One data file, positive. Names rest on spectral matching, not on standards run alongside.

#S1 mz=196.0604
81.0712=5.0 [C6H9+],95.0507=5.1,95.0869=4.4,107.0866=4.4,122.0602=8.6 [C7H8NO+],123.0445=7.6 [C7H7O2+],125.0611=2.2,133.1024=2.1,135.0334=5.0,135.1182=2.1,137.0471=24.3 [C7H7NO2+•],137.0832=2.3,139.0645=7.0,140.0708=14.6 [C7H10NO2+],150.0550=68.2 [C8H8NO2+],151.0584=7.6,155.0593=4.9,166.0519=2.3,168.0672=2.1,178.0498=97.6 [C9H8NO3+],179.0532=11.9,179.0945=5.4,179.1094=6.3,181.0369=11.4 [C8H7NO4+•],196.0605=100.0 [C9H10NO4+ precursor]
Annotation: C9H10NO4+; most likely C9H9NO4 as [M+H]+. No structure assigned. Elutes at 0.2 min.
Structure candidates for C9H9NO4 [M+H]+, most likely first: 2-Hydroxy-7-methoxy-2H-1,4-benzoxazin-3(4H)-one, COc1ccc2c(c1)OC(O)C(=O)N2 0.37; other 0.63

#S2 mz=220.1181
85.0654=8.4 [C5H9O+],86.0971=2.0 [C5H12N+],90.0555=100.0 [C3H8NO2+],91.0588=3.5,95.0496=4.3 [C6H7O+],98.0241=7.4 [C4H4NO2+],100.0247=2.3,100.0395=2.1 [C4H6NO2+],103.0757=7.2 [C5H11O2+ (piece *C(O)C(C)(C)CO)],113.0600=2.8 [C6H9O2+],116.0345=17.2 [C4H6NO3+ (piece *C(=O)NCCC(=O)O)],124.0759=13.1 [C7H10NO+],130.0653=2.5,142.0863=7.1 [C7H12NO2+],156.1020=2.0 [C8H14NO2+],158.0599=3.8,160.0969=4.1 [C7H14NO3+ (piece *CNC(=O)C(O)C(C)(C)CO)],166.0862=3.4 [C9H12NO2+],174.1124=4.9 [C8H16NO3+],175.0868=6.0,176.0704=3.9,184.0968=29.9 [C9H14NO3+],185.1001=3.5,202.1073=39.7 [C9H16NO4+],203.1107=5.3,220.1176=40.7 [C9H18NO5+ precursor]
Annotation: C9H17NO5, seen as [M+H]+. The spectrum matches pantothenic acid, C(CC(=O)O)NC(=O)C(O)C(C)(C)CO (MSI level 2). Belongs to Organooxygen compounds. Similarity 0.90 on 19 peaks. Elutes at 0.5 min.

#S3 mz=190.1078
84.0813=12.4 [C5H10N+],85.0408=2.1,85.0653=14.1 [C5H9O+],86.0606=7.9 [C4H8NO+],86.0977=6.0 [C5H12N+],87.0446=100.0 [C4H7O2+],88.0488=4.4,97.0299=5.9,101.0611=4.1,102.0917=21.2 [C5H12NO+],105.9639=2.8,111.0079=10.0,121.9663=9.9,121.9921=3.3,123.9659=4.2,126.0565=3.4,130.0510=2.2,130.0863=38.8 [C6H12NO2+],139.0025=27.5,140.0078=8.7,144.0675=3.8,144.1019=31.2 [C7H14NO2+],144.1401=5.7,148.0988=10.3,154.0525=5.3,154.0880=3.6,157.0152=18.1,158.0188=4.6,164.0728=3.5,167.9794=4.3,172.0602=8.7,172.0990=7.1,190.1074=12.1 [C8H16NO4+ precursor]
Annotation: Ion formula C8H16NO4+; adduct and structure open. Elutes at 0.5 min.

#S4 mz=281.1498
100.0759=0.5,107.0495=1.8 [C7H7O+],111.0082=0.6,120.0811=0.7,124.9996=1.1 [C4HN2O3+],133.0650=1.1 [C9H9O+],134.0601=7.9 [C8H8NO+],135.0634=0.9,139.0026=2.4,148.0757=1.0,157.0131=2.2,176.0705=3.4 [C10H10NO2+],186.9912=1.1,205.0019=1.1,230.9818=0.6,235.1440=25.0 [C13H19N2O2+],236.1472=4.0,248.9915=1.0,281.1494=100.0 [C14H21N2O4+ precursor]
Annotation: Best ion formula, uncertain: C14H21N2O4+. Likely class: Carboxylic acids and derivatives. Elutes at 0.6 min.
Structure candidates for C14H20N2O4 [M+H]+, most likely first: CCC(C)C(N=Cc1c(CO)cnc(C)c1O)C(=O)O 0.17; Val-Tyr, CC(C)C(N)C(=O)NC(Cc1ccc(O)cc1)C(=O)O 0.03; other 0.80

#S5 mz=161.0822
79.0297=15.3 [C4H3N2+],80.0507=2.3,81.0460=2.4,92.0500=10.0 [C6H6N+],93.0452=70.2 [C5H5N2+],94.0407=4.4 [C4H4N3+],94.0491=3.4,94.0539=3.4,95.0609=18.8 [C5H7N2+],96.0448=29.7,97.0299=2.3,107.0608=6.3 [C6H7N2+],108.0558=6.6 [C5H6N3+],110.0615=3.6,111.0556=11.6,112.0522=2.4,113.0237=6.2,119.0606=23.3 [C7H7N2+],120.0558=99.5 [C6H6N3+],121.0644=27.5 [C6H7N3+•],134.0713=19.8 [C7H8N3+],136.0521=3.1,137.0599=2.2,144.0574=2.7,146.0603=2.7,161.0822=100.0 [C8H9N4+ precursor]
Annotation: Ion formula C8H9N4+; adduct and structure open. Elutes at 0.4 min.

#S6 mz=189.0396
84.0451=2.8,84.0815=3.2,85.0288=2.2,85.0655=3.5,86.0606=3.9,86.0970=2.6,87.0446=64.6 [C4H7O2+],102.0918=5.5,111.0080=26.9 [C5H3O3+],118.0654=3.2,121.9664=8.7,129.0185=4.6 [C5H5O4+],130.0864=20.3,139.0026=100.0,140.0058=7.2,144.0808=2.3,144.1019=9.8,146.0600=9.7,147.0644=2.1,148.0965=3.0,153.0181=2.3,157.0132=57.4 [C6H5O5+],158.0168=4.8,171.0283=2.1,172.0966=4.0
Annotation: C7H9O6+; most likely C7H8O6 as [M+H]+. No structure assigned. Elutes at 0.6 min.
Structure candidates for C7H8O6 [M+H]+, most likely first: 2-(2-methoxy-2-oxoethylidene)butanedioic acid, COC(=O)C=C(CC(=O)O)C(=O)O 0.26; 3-(methoxycarbonyl)pent-2-enedioic acid, COC(=O)C(=CC(=O)O)CC(=O)O 0.13; other 0.61

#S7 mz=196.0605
81.0710=2.3,95.0503=2.5,95.0868=2.5,107.0865=2.1,109.1023=1.7,110.0380=1.6,122.0606=9.6 [C7H8NO+],123.0457=7.4,124.0775=1.8,133.1025=1.7,135.1186=1.8,136.0405=2.5,137.0473=20.9 [C7H7NO2+•],139.0645=5.8,140.0707=11.7 [C7H10NO2+],150.0549=55.1 [C8H8NO2+],151.0603=5.5,155.0589=2.4,166.0520=5.6,178.0498=81.5 [C9H8NO3+],179.0537=8.3,179.1093=6.0,181.0394=16.3,196.0604=100.0 [C9H10NO4+ precursor]
Annotation: C9H10NO4+; most likely C9H9NO4 as [M+H]+. No structure assigned. Elutes at 0.5 min.
Structure candidates for C9H9NO4 [M+H]+, most likely first: 2-Hydroxy-7-methoxy-2H-1,4-benzoxazin-3(4H)-one, COc1ccc2c(c1)OC(O)C(=O)N2 0.37; other 0.63

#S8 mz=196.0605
81.0711=1.6,95.0508=4.9,95.0869=4.8,107.0869=2.2,108.0454=1.7,110.0374=1.7,122.0616=7.3,123.0458=5.9,135.0323=2.1,135.1186=1.8,136.0403=1.9,137.0473=19.4 [C7H7NO2+•],139.0631=6.7,140.0708=10.7 [C7H10NO2+],150.0550=59.0 [C8H8NO2+],151.0604=5.7,153.0565=1.5,155.0597=4.1,167.0545=2.0,178.0498=74.3 [C9H8NO3+],179.0537=10.4,179.1068=7.2,181.0395=9.3,196.0604=100.0 [C9H10NO4+ precursor]
Annotation: C9H10NO4+; most likely C9H9NO4 as [M+H]+. No structure assigned. Elutes at 0.3 min.
Structure candidates for C9H9NO4 [M+H]+, most likely first: 2-Hydroxy-7-methoxy-2H-1,4-benzoxazin-3(4H)-one, COc1ccc2c(c1)OC(O)C(=O)N2 0.37; other 0.63

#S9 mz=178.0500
88.0224=2.2,91.0549=2.6,95.0496=9.6 [C6H7O+],117.0336=3.4,119.0493=8.0 [C8H7O+],122.0602=10.0 [C7H8NO+],135.0316=9.0,141.0546=3.2,145.0280=6.7,146.0318=3.2,147.0439=2.0,150.0549=100.0 [C8H8NO2+],151.0586=9.3,152.1069=10.5,155.9748=2.5,160.0758=4.9,165.0421=15.0 [C8H7NO3+•],172.9520=2.5,178.0495=33.7 [C9H8NO3+ precursor]
Annotation: Ion formula C9H8NO3+; adduct and structure open. Elutes at 0.6 min.

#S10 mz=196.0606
95.0501=3.7,107.0860=3.4,122.0601=8.6 [C7H8NO+],123.0447=3.5,135.0326=4.4,137.0472=13.9 [C7H7NO2+•],139.0645=6.2,140.0709=17.7 [C7H10NO2+],149.9622=4.4,150.0551=78.1 [C8H8NO2+],151.0602=8.2,178.0499=100.0 [C9H8NO3+],179.0534=11.7,179.0943=2.8,179.1096=4.9,181.0394=6.9,196.0603=70.3 [C9H10NO4+ precursor]
Annotation: C9H10NO4+; most likely C9H9NO4 as [M+H]+. No structure assigned. Elutes at 0.0 min.
Structure candidates for C9H9NO4 [M+H]+, most likely first: 2-Hydroxy-7-methoxy-2H-1,4-benzoxazin-3(4H)-one, COc1ccc2c(c1)OC(O)C(=O)N2 0.37; other 0.63

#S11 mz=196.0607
89.0602=30.7,95.0507=5.4,117.0123=4.3,122.0617=8.7,123.0443=10.9 [C7H7O2+],125.0599=8.9 [C7H9O2+],133.0876=5.8,136.0406=4.2 [C7H6NO2+],136.0495=3.2,137.0473=19.3 [C7H7NO2+•],139.0044=4.5,139.0647=3.5,140.0706=80.6 [C7H10NO2+],141.0761=3.7,145.0303=11.9,146.0339=3.0,149.0617=2.8,150.0550=62.7 [C8H8NO2+],150.0934=3.0,151.0410=5.1,151.0585=5.2,152.0707=7.7 [C8H10NO2+],153.0546=20.5 [C8H9O3+],162.0573=3.1,164.0363=3.7,168.1041=3.4,172.9549=3.0,177.0544=18.6,178.0287=2.8,178.0524=75.4,178.0888=6.0,179.0547=8.3,179.0843=5.8,180.0316=5.1,181.0369=11.4 [C8H7NO4+•],196.0604=100.0 [C9H10NO4+ precursor]
Annotation: C9H10NO4+; most likely C9H9NO4 as [M+H]+. No structure assigned. Elutes at 0.6 min.

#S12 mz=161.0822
78.0351=2.9,79.0297=10.6 [C4H3N2+],80.0508=2.4,81.0461=3.6,92.0500=10.0 [C6H6N+],93.0452=60.2 [C5H5N2+],94.0415=3.8,94.0490=2.9,94.0536=4.5,95.0609=18.5 [C5H7N2+],96.0449=26.8,97.0299=2.2,105.0464=3.5,107.0607=6.4 [C6H7N2+],108.0560=7.8 [C5H6N3+],110.0618=2.2,111.0556=11.2,113.0249=4.8,119.0606=21.6 [C7H7N2+],120.0558=91.8 [C6H6N3+],121.0404=2.0,121.0643=27.9 [C6H7N3+•],134.0714=15.9 [C7H8N3+],136.0508=4.0,146.0598=1.9,161.0822=100.0 [C8H9N4+ precursor]
Annotation: Ion formula C8H9N4+; adduct and structure open. Elutes at 0.5 min.

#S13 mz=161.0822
79.0296=19.2 [C4H3N2+],79.0553=3.0,85.0296=4.0,92.0508=7.4 [C6H6N+],93.0452=56.8 [C5H5N2+],94.0490=2.0,95.0609=17.6 [C5H7N2+],96.0449=24.4,97.0241=3.1,97.0298=13.0,99.0089=3.4,105.0460=2.5,105.0707=2.6,107.0616=3.4,108.0571=6.4,110.0608=2.4,111.0567=8.0,113.0236=30.1,116.0721=7.0,118.0663=3.3,119.0606=26.9 [C7H7N2+],119.0872=2.7,120.0558=99.3 [C6H6N3+],121.0642=26.0 [C6H7N3+•],125.0244=3.7,131.0506=2.9,134.0713=17.2 [C7H8N3+],144.0572=2.7,161.0822=100.0 [C8H9N4+ precursor]
Annotation: Ion formula C8H9N4+; adduct and structure open. Elutes at 0.2 min.

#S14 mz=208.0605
85.0298=5.4 [C4H5O2+],94.0664=5.6 [C6H8N+],107.0503=3.0,113.9653=12.1,120.0813=9.6 [C8H10N+],124.9996=9.7,129.0195=4.7 [C5H5O4+],131.9756=5.7,134.0065=6.8,136.0406=3.0,137.0473=28.3 [C7H7NO2+•],139.0045=5.8,146.0612=3.0,147.0311=4.3,149.0599=10.2 [C9H9O2+],157.0154=5.1,158.9987=6.9,163.0267=17.6 [C8H5NO3+•],164.0343=9.4 [C8H6NO3+],164.0726=6.6,165.0423=21.5 [C8H7NO3+•],168.0292=10.0 [C7H6NO4+],178.0498=42.3 [C9H8NO3+],180.0655=100.0 [C9H10NO3+],181.0705=9.1,183.0530=10.4 [C8H9NO4+•],184.9559=7.5,186.9944=8.4,190.0497=11.1 [C10H8NO3+],190.0889=5.8,191.0844=6.3,192.0685=7.1,192.1045=5.5,193.0371=31.7 [C9H7NO4+•],205.0054=7.6,208.0604=55.0 [C10H10NO4+ precursor]
Annotation: Best ion formula, uncertain: C10H10NO4+. Elutes at 0.6 min.

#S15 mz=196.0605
81.0710=2.0,95.0505=4.8 [C6H7O+],95.0868=4.1,107.0868=1.9,122.0615=6.8 [C7H8NO+],123.0458=5.6,125.0609=1.6,135.0330=2.5,135.1180=2.0,137.0473=21.7 [C7H7NO2+•],138.0519=1.7,139.0647=5.7,140.0724=12.3,150.0550=57.6 [C8H8NO2+],151.0600=6.7,153.0562=2.1,155.0589=3.3,161.0983=1.7,166.0518=2.6,167.0552=2.1,170.0826=1.8,178.0499=76.4 [C9H8NO3+],179.0560=7.3,179.1090=5.4,181.0366=12.8 [C8H7NO4+•],196.0604=100.0 [C9H10NO4+ precursor]
Annotation: C9H10NO4+; most likely C9H9NO4 as [M+H]+. No structure assigned. Elutes at 0.4 min.
Structure candidates for C9H9NO4 [M+H]+, most likely first: 2-Hydroxy-7-methoxy-2H-1,4-benzoxazin-3(4H)-one, COc1ccc2c(c1)OC(O)C(=O)N2 0.37; other 0.63

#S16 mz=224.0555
95.0506=3.1,109.0537=3.0,110.0365=7.6,113.9655=3.0,123.0443=14.5 [C7H7O2+],125.0473=7.1,125.0614=10.3,136.0395=8.6 [C7H6NO2+],137.0473=37.1 [C7H7NO2+•],138.0554=3.0,150.0570=3.0,152.0710=3.7 [C8H10NO2+],153.0438=9.1,153.0567=10.1,155.9747=9.2,156.9849=3.0,164.0341=12.5 [C8H6NO3+],165.0441=10.9,166.0136=14.8 [C7H4NO4+],166.0521=3.7,175.0394=3.3,177.9592=5.2,178.0499=11.8 [C9H8NO3+],179.0576=37.0 [C9H9NO3+•],180.0294=11.3 [C8H6NO4+],180.0652=22.7 [C9H10NO3+],181.0369=18.0 [C8H7NO4+•],193.0367=6.2,194.0114=3.1,196.0355=2.9,196.0604=87.9 [C9H10NO4+],197.0643=9.9,200.9724=6.5,208.0603=34.7,209.0321=4.6,224.0553=100.0 [C10H10NO5+ precursor]
Annotation: Ion formula C10H10NO5+; adduct and structure open. Elutes at 0.6 min.

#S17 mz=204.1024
76.0764=6.8,86.0971=2.3,87.0446=7.2 [C4H7O2+],101.0601=8.5 [C5H9O2+],102.0553=2.5,112.0759=2.2,118.0653=7.2 [C8H8N+],124.9996=3.7,130.0864=5.8,132.0809=3.8 [C9H10N+],132.1020=2.0,139.0027=5.6,140.0707=2.5,144.0808=11.0 [C10H10N+],144.1018=3.0,146.0601=66.5 [C9H8NO+],147.0440=75.6 [C9H7O2+],148.0474=9.1,157.0131=7.8,158.0810=6.5,159.0920=6.6,170.0603=3.3,170.1175=2.1,171.0290=2.2,188.0706=93.6 [C11H10NO2+],188.1272=3.8,189.0740=7.7,204.1020=100.0 [C12H14NO2+ precursor]
Annotation: Ion formula C12H14NO2+; adduct and structure open. Elutes at 0.6 min.
Structure candidates for C12H13NO2 [M+H]+, most likely first: N-cyclopropyl-3-(4-hydroxyphenyl)prop-2-enamide, O=C(C=Cc1ccc(O)cc1)NC1CC1 0.45; 4-(5-hydroxy-1H-indol-3-yl)butan-2-one, CC(=O)CCc1c[nH]c2ccc(O)cc12 0.05; 3-(4-hydroxyphenyl)-N-prop-2-enylprop-2-enamide, C=CCNC(=O)C=Cc1ccc(O)cc1 0.05; other 0.45

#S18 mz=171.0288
81.0704=2.2,83.0497=2.7,87.0446=47.4 [C4H7O2+],89.0715=9.7,90.9036=3.8,100.1123=2.6,111.0080=69.8 [C5H3O3+],111.0443=9.2,112.0113=5.2,112.0759=2.3,125.0235=26.4 [C6H5O3+],126.0267=2.1,129.0184=14.9 [C5H5O4+],130.9666=2.9,131.9297=4.3,139.0026=100.0,139.0388=11.8,140.0059=8.5,143.0338=3.0,148.9770=6.0,149.9404=13.4,152.0705=3.1,153.0182=7.4 [C7H5O4+],155.0701=3.0,157.0132=14.2 [C6H5O5+],171.0287=26.2 [C7H7O5+ precursor]
Annotation: C7H7O5+; most likely C7H6O5 as [M+H]+. No structure assigned. Elutes at 0.6 min.

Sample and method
Organism: Zea mays
Mass spectrometer: Q-Exactive
Method: Q-Exactive LC-MS/MS
Health: infected
Title: 3D-Maize I
Tags: Maize, Metabolomics, LC-MS/MS
